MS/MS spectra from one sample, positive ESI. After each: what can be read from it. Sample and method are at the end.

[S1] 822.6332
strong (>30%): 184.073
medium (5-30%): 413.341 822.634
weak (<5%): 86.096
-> Likely formula C48H88NO7P ([M+H]+, ion C48H89NO7P+). Class: Glycerophospholipids. RT = 1047 s

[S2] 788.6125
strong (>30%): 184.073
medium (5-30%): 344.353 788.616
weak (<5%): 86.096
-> Likely formula C44H86NO8P ([M+H]+, ion C44H87NO8P+). Class: Glycerophospholipids. RT = 1076 s

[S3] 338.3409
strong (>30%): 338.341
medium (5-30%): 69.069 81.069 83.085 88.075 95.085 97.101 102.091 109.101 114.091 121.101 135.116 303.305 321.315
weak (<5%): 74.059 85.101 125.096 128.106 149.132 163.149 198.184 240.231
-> Likely formula C22H43NO ([M+H]+, ion C22H44NO+). Class: Fatty Acyls. RT = 1208 s

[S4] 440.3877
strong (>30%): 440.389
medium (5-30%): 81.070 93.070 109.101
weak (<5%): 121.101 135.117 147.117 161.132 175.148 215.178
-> Best formula C30H49NO as [M+H]+; not identified further. RT = 1241 s

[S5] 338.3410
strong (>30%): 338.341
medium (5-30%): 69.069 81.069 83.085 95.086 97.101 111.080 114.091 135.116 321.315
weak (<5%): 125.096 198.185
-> Likely formula C22H43NO ([M+H]+, ion C22H44NO+). Class: Fatty Acyls. RT = 1267 s

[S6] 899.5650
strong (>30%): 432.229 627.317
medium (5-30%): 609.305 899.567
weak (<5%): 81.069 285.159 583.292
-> No annotation. RT = 1270 s

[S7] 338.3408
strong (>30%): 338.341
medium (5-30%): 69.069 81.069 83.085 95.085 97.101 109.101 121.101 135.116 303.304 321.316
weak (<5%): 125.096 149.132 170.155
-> Ion formula C22H44NO+; adduct and structure open. Class: Fatty Acyls. RT = 1387 s

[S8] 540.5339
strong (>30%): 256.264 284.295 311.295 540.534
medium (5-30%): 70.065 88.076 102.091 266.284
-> Ion formula C34H70NO3+; adduct and structure open. RT = 1405 s

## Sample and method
Species: Orbicella faveolata
Acquired on: impact II
Study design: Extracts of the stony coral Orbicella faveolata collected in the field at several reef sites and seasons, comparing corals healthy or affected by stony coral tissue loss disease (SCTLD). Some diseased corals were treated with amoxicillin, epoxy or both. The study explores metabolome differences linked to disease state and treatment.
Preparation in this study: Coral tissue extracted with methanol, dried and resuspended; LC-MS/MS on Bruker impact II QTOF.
Treatment: amoxicillin
Health: healthy (SCTLD absent)
Material: coral tissue extract
Time: Fall
Setting: Looe
Project: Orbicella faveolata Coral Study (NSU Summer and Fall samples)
